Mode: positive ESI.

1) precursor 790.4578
174.1125 100 C8H16NO3+
109.0651 55 C7H9O+
215.1278 41 C11H19O4+
790.4586 39 C39H68NO15+ precursor
558.3270 19 C28H48NO10+
772.4461 9
388.2323 7 C19H34NO7+
83.0497 6 C5H7O+
132.1020 5 C6H14NO2+
Assignment: Likely formula C39H67NO15 ([M+H]+, ion C39H68NO15+). tR 5.9 min.

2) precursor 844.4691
174.1126 100 C8H16NO3+
109.0651 70 C7H9O+
844.4705 65 C42H70NO16+ precursor
127.0754 40 C7H11O2+
558.3267 32 C28H48NO10+
243.1226 10 C12H19O5+
83.0493 10 C5H7O+
101.0237 6
143.0701 5 C7H11O3+
222.7431 5
540.3134 5
132.1025 4 C6H14NO2+
Assignment: Level 3: related to the [M+H]+ ion of Turimycin H-5, COC1C(O)CC(=O)OC(C)CC=CC=CC(O)C(C)CC(CC=O)C1OC1OC(C)C(OC2CC(C)(O)C(OC(=O)CC(C)C)C(C)O2)C(N(C)C)C1O, with +C2H2O2 (+58.0055 Da). So [M+H]+ of C42H69NO16. Treat the relationship as a lead only. tR 6.4 min.

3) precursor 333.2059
333.2058 100 C20H29O4+ precursor
187.1482 56 C14H19+
205.1587 54 C14H21O+
285.1849 52 C19H25O2+ (CH4O2 lost)
175.1482 43 C13H19+
315.1954 40 C20H27O3+ (H2O lost)
257.1535 39 C17H21O2+ (C3H8O2 lost)
297.1848 37 C20H25O2+ (2 H2O lost)
147.1168 30 C11H15+
303.1953 26 C19H27O3+ (CH2O lost)
111.0807 25 C7H11O+
145.1012 20 C11H13+
255.1379 13 C17H19O2+ (C3H10O2 lost)
111.0444 12 C6H7O2+
275.1641 11 C17H23O3+ (C3H6O lost)
133.1012 9 C10H13+
121.1015 9 C9H13+
241.1223 8
95.0860 8 C7H11+
227.1068 8
119.0858 7 C9H11+
109.1015 7 C8H13+
203.1069 7 C13H15O2+
159.1170 6 C12H15+
177.0911 5 C11H13O2+
215.1069 5 C14H15O2+
221.1171 5 C13H17O3+
107.0858 5 C8H11+
Assignment: Ion formula C20H29O4+; adduct and structure open. tR 5.7 min.
Structure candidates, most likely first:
  Andrographolide, C=C1CCC2C(C)(CO)C(O)CCC2(C)C1CC=C1C(=O)OCC1O as [M+H-H2O]+ 0.30
  Dehydroandrographolide, C=C1CCC2C(C)(CO)C(O)CCC2(C)C1CC=C1C=COC1=O as [M+H]+ 0.16
  C=C1CCC2C(C)(CO)C(O)CCC2(C)C1CC(O)C1=CCOC1=O as [M+H-H2O]+ 0.13
  C=C1CCC2C3(C)COC3CCC2(C)C1CC=C1C(=O)OCC1O as [M+H]+ 0.04
  C=C1CC(C)(CO)C2CC(O)CCC2(C)C1CC=C1C(=O)OCC1O as [M+H-H2O]+ 0.03
  none of these 0.34

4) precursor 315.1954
315.1953 100 C20H27O3+ precursor
285.1847 89 C19H25O2+ (CH2O lost)
297.1847 74 C20H25O2+ (H2O lost)
257.1534 58 C17H21O2+ (C3H6O lost)
255.1377 16 C17H19O2+ (C3H8O lost)
133.1013 12 C10H13+
187.1479 10 C14H19+
227.1066 9 C15H15O2+ (C5H12O lost)
111.0806 9 C7H11O+
177.0911 8 C11H13O2+
95.0860 8 C7H11+
121.1013 7 C9H13+
241.1221 7 C16H17O2+ (C4H10O lost)
203.1064 7 C13H15O2+
119.0858 7 C9H11+
109.1014 6 C8H13+
269.1544 6 C18H21O2+ (C2H6O lost)
215.1068 5 C14H15O2+
145.1013 4 C11H13+
287.2005 4 C19H27O2+ (CO lost)
217.1222 4 C14H17O2+ (C6H10O lost)
107.0857 4 C8H11+
191.1066 4 C12H15O2+
81.0703 4 C6H9+
189.0910 4 C12H13O2+
229.1221 4 C15H17O2+ (C5H10O lost)
Assignment: Ion formula C20H27O3+; adduct and structure open. tR 5.7 min.

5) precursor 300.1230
122.0602 100 C7H8NO+ from *NC(=O)c1ccccc1
105.0338 54 C7H5O+ benzoyl
91.0547 44 C7H7+ benzyl/tropylium
240.1018 14 C15H14NO2+ from *C(O)C(NC(=O)c1ccccc1)c1ccccc1
119.0493 6 C8H7O+
Assignment: Level 2: C17H17NO4 | [M+H]+ | COC(=O)C(O)C(NC(=O)c1ccccc1)c1ccccc1. tR 6.3 min.

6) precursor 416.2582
416.2580 100 C28H34NO2+ precursor
358.2162 22 C25H28NO+ (C3H6O lost)
120.0810 15 C8H10N+
269.1535 5 C18H21O2+
309.1849 5 C21H25O2+
398.2479 5 C28H32NO+ (H2O lost)
174.1276 4 C12H16N+
134.0963 4 C9H12N+
268.1692 3 C18H22NO+
146.0966 3 C10H12N+
266.1534 3 C18H20NO+
291.1754 3 C21H23O+
228.1385 3 C15H18NO+
108.0812 3 C7H10N+
172.1124 3 C12H14N+
161.0961 2 C11H13O+
173.0964 2 C12H13O+
148.1119 2 C10H14N+
250.1600 2 C18H20N+
252.1749 2 C18H22N+
160.1122 2 C11H14N+
254.1544 2 C17H20NO+
149.0965 2 C10H13O+
135.0805 2 C9H11O+
147.0807 2 C10H11O+
213.1270 1 C15H17O+
200.1416 1
158.0970 1 C11H12N+
Assignment: Ion formula C28H34NO2+; adduct and structure open. tR 5.8 min.

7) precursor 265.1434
265.1433 100 C15H21O4+ precursor
229.1224 21 C15H17O2+ (2 H2O lost)
219.1381 17 C14H19O2+ (CH2O2 lost)
201.1273 14 C14H17O+ (CH2O2 + H2O lost)
159.1171 13 C12H15+
183.1167 8 C14H15+ (CH6O4 lost)
247.1333 7 C15H19O3+ (H2O lost)
161.1324 5 C12H17+
173.1322 4 C13H17+ (C2H4O4 lost)
157.1008 3 C12H13+
107.0855 3 C8H11+
145.1010 2 C11H13+
147.1174 2 C11H15+
81.0701 2 C6H9+
105.0702 2 C8H9+
185.1321 2 C14H17+ (CH4O4 lost)
171.1169 2 C13H15+ (C2H6O4 lost)
191.1426 2 C13H19O+ (C2H2O3 lost)
237.1470 2
143.0855 2 C11H11+
149.0594 2 C9H9O2+
160.1248 2
211.1124 1 C15H15O+ (3 H2O lost)
187.0761 1 C12H11O2+ (C3H10O2 lost)
Assignment: Ion formula C15H21O4+; adduct and structure open. tR 5.3 min.

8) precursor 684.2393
327.0125 100 C16H12BrN2O+
424.0653 58 C21H19BrN3O2+
344.0391 41 C16H15BrN3O+
376.0657 15 C17H19BrN3O2+
291.1703 13 C16H23N2O3+
248.0944 9
652.2135 7 C32H39BrN5O5+ (CH4O lost)
456.0907 6
343.0433 4
Assignment: Likely formula C33H42BrN5O6 ([M+H]+, ion C33H43BrN5O6+). Class: Ergoline and derivatives. tR 6.4 min.
Structure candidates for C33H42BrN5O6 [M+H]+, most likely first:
  COC1(C(=O)NC2(C(C)C)OC3(O)C4CCCN4C(=O)C(CC(C)C)N3C2=O)C=C2c3cccc4[nH]c(Br)c(c34)CC2N(C)C1 (in silico) 0.17
  CCC(C)C1C(=O)N2CCCC2C2(O)OC(NC(=O)C3(OC)C=C4c5cccc6[nH]c(Br)c(c56)CC4N(C)C3)(C(C)C)C(=O)N12 (in silico) 0.03
  none of these 0.80

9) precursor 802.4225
174.1126 100 C8H16NO3+
802.4240 56 C39H64NO16+ precursor
109.0651 48 C7H9O+
127.0754 43 C7H11O2+
558.3229 18
83.0497 12 C5H7O+
303.3399 7
201.0756 6 C9H13O5+
Assignment: Likely formula C39H63NO16 ([M+H]+, ion C39H64NO16+). tR 5.4 min.
Structure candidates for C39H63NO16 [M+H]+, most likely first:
  COC1C(OC(C)=O)CC(=O)OC(C)CC(O)CC=CC(=O)C(C)CC(CC=O)C1OC1OC(C)C(OC2CC(C)(O)C(OC(C)=O)C(C)O2)C(N(C)C)C1O 0.05
  COC1C(O)CC(=O)OC(C)CC=CC=CC(O)C(C)CC(CC=O)C1OC1OC(C)C(OC2CC(C)(O)C(OC(=O)CCC(=O)O)C(C)O2)C(N(C)C)C1O (in silico) 0.04
  Maridomycin VI, COC1C(OC(C)=O)CC(=O)OC(C)CC2OC2C=CC(O)C(C)CC(CC=O)C1OC1OC(C)C(OC2CC(C)(O)C(OC(C)=O)C(C)O2)C(N(C)C)C1O 0.04
  none of these 0.87

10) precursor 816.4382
174.1127 100 C8H16NO3+
109.0652 70 C7H9O+
816.4373 57 C40H66NO16+ precursor
127.0756 29 C7H11O2+
558.3230 17
215.0917 13 C10H15O5+
259.1173 11 C12H19O6+
83.0497 9 C5H7O+
115.0392 8 C5H7O3+
540.3181 5 C28H46NO9+
124.1035 4
Assignment: Likely formula C40H65NO16 ([M+H]+, ion C40H66NO16+). tR 5.6 min.
Structure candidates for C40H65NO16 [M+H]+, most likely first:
  COC1C(O)CC(=O)OC(C)CC=CC=CC(O)C(C)CC(CC=O)C1OC1OC(C)C(OC2CC(C)(O)C(OC(=O)CC(C)C(=O)O)C(C)O2)C(N(C)C)C1O (in silico) 0.07
  Maridomycin V, CCC(=O)OC1CC(=O)OC(C)CC2OC2C=CC(O)C(C)CC(CC=O)C(OC2OC(C)C(OC3CC(C)(O)C(OC(C)=O)C(C)O3)C(N(C)C)C2O)C1OC 0.05
  Maridomycin IV, CCC(=O)OC1C(C)OC(OC2C(C)OC(OC3C(CC=O)CC(C)C(O)C=CC4OC4CC(C)OC(=O)CC(OC(C)=O)C3OC)C(O)C2N(C)C)CC1(C)O 0.05
  none of these 0.83

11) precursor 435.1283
185.0597 100 C12H9O2+
229.0494 99 C13H9O4+
247.0603 14 C13H11O5+
217.0496 5 C12H9O4+
199.0386 4 C12H7O3+
Assignment: Ion formula C21H23O10+; adduct and structure open. tR 5.9 min.

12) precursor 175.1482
175.1481 100 C13H19+ precursor
133.1013 26 C10H13+ (C3H6 lost)
119.0857 20 C9H11+ (C4H8 lost)
147.1168 7 C11H15+ (C2H4 lost)
105.0702 7 C8H9+ (C5H10 lost)
81.0704 2 C6H9+ (C7H10 lost)
69.0706 2 C5H9+
147.0803 2
95.0860 2 C7H11+ (C6H8 lost)
91.0549 2 C7H7+ (C6H12 lost)
129.0700 2
107.0862 2 C8H11+ (C5H8 lost)
152.0032 2
131.0856 1 C10H11+ (C3H8 lost)
93.0702 1 C7H9+ (C6H10 lost)
147.0552 1
Assignment: Ion formula C13H19+; adduct and structure open. tR 5.7 min.
Structure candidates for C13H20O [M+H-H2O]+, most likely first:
  2,5,5-trimethyl-1,3,6,7-tetrahydronaphthalen-2-ol, CC1(O)CC=C2C(=CCCC2(C)C)C1 0.12
  CC1=CC2=CC(O)CC(C)(C)C2CC1 (in silico) 0.03
  none of these 0.85

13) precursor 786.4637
174.1125 100 C8H16NO3+
109.0651 73 C7H9O+
786.4627 51 C40H68NO14+ precursor
229.1433 42 C12H21O4+ from *C1CC(C)(O)C(OC(=O)CC(C)C)C(C)O1
558.3269 23 C28H48NO10+
83.0497 7 C5H7O+
402.2483 5
540.3164 4 C28H46NO9+
Assignment: Putatively Turimycin H-5 (C40H67NO14, [M+H]+): C1(OC2C(CC=O)CC(C)C(O)C=CC=CCC(C)OC(=O)CC(O)C2OC)OC(C)C(OC2CC(C)(O)C(OC(=O)CC(C)C)C(C)O2)C(N(C)C)C1O. tR 6.4 min.

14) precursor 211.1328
211.1323 100 C12H19O3+ precursor
123.0806 43 C8H11O+ (C4H8O2 lost)
153.0910 38 C9H13O2+ (C3H6O lost)
111.0443 6 C6H7O2+
71.0498 5 C4H7O+
193.1218 5 C12H17O2+ (H2O lost)
151.1120 4 C10H15O+ (C2H4O2 lost)
165.1274 4 C11H17O+ (CH2O2 lost)
125.0958 2 C8H13O+ (C4H6O2 lost)
141.0904 2 C8H13O2+ (C4H6O lost)
Assignment: Ion formula C12H19O3+; adduct and structure open. tR 6.1 min.

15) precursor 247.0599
173.0597 100 C11H9O2+ (C2H2O3 lost)
247.0598 82 C13H11O5+ precursor
217.0497 72 C12H9O4+ (CH2O lost)
199.0387 34 C12H7O3+ (CH4O2 lost)
124.0870 27
201.0548 18 C12H9O3+ (CH2O2 lost)
229.0492 11 C13H9O4+ (H2O lost)
223.9210 9
229.1221 8
185.0607 7 C12H9O2+ (CH2O3 lost)
198.9157 7
Assignment: Likely formula C13H10O5 ([M+H]+, ion C13H11O5+). tR 5.9 min.
Structure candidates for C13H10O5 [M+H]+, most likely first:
  O=C1OCC2C(=O)c3cc4c(cc3CC12)OCO4 0.41
  O=C1OCC2C3OC(c4cc5c(cc43)OCO5)C12 0.14
  O=C1OCCC12Cc1cc3c(cc1C2=O)OCO3 0.03
  none of these 0.42

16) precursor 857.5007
174.1125 100 C8H16NO3+
857.5022 54 C43H73N2O15+ precursor
713.4204 33
156.1019 21 C8H14NO2+
145.0858 17 C7H13O3+
127.0754 13 C7H11O2+
101.0598 11 C5H9O2+
540.3181 7 C28H46NO9+
318.1925 6
132.1019 4 C6H14NO2+
Assignment: Likely formula C43H72N2O15 ([M+H]+, ion C43H73N2O15+). tR 5.4 min.

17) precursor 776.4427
174.1125 100 C8H16NO3+
109.0651 52 C7H9O+
776.4418 40 C38H66NO15+ precursor
201.1120 36 C10H17O4+
558.3260 19
758.4337 9 C38H64NO14+ (H2O lost)
374.2160 9
132.1022 4 C6H14NO2+
183.1019 4 C10H15O3+
Assignment: Likely formula C38H65NO15 ([M+H]+, ion C38H66NO15+). tR 5.5 min.

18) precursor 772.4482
127.0756 100 C7H11O2+
772.4481 24 C39H66NO14+ precursor
174.1126 10 C8H16NO3+
83.0497 9 C5H7O+
558.3275 7 C28H48NO10+
Assignment: Likely formula C39H65NO14 ([M+H]+, ion C39H66NO14+). tR 5.4 min.
Structure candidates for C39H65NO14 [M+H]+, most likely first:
  Leucomycin A5, CCCC(=O)OC1C(C)OC(OC2C(C)OC(OC3C(CC=O)CC(C)C(O)C=CC=CCC(C)OC(=O)CC(O)C3OC)C(O)C2N(C)C)CC1(C)O 0.27
  CCCC(=O)OC1(C)CC(OC2C(C)OC(OC3C(CC=O)CC(C)C(O)C=CC=CCC(C)OC(=O)CC(O)C3OC)C(O)C2N(C)C)OC(C)C1O 0.12
  CCC(=O)OC1CC(=O)OC(C)CC=CC=CC(O)C(C)CC(CC=O)C(OC2OC(C)C(OC3CC(C)(OC)C(O)C(C)O3)C(N(C)C)C2O)C1OC 0.04
  none of these 0.57

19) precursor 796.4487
174.1125 100 C8H16NO3+
109.0651 78 C7H9O+
215.1276 47 C11H19O4+
796.4453 43 C41H66NO14+ precursor
582.3262 20 C30H48NO10+
83.0496 9 C5H7O+
331.7817 4
Assignment: Likely formula C41H65NO14 ([M+H]+, ion C41H66NO14+). tR 6.2 min.

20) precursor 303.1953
175.1482 100 C13H19+
176.1560 21 C13H20+•
303.1954 19 C19H27O3+ precursor
285.1849 9 C19H25O2+ (H2O lost)
133.1014 5 C10H13+
201.1635 4 C15H21+
121.1012 4 C9H13+
Assignment: Ion formula C19H27O3+; adduct and structure open. tR 5.7 min.

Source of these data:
Instrument: Q Exactive HF
Preparation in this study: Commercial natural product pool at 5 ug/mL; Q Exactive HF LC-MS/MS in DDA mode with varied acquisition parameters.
Dose: 5 ug/mL
Method: DDA, NCE 20
Material: commercial natural products pool
Study: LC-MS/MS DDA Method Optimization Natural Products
Keywords: Natural compounds, Parameters, DDA
Repository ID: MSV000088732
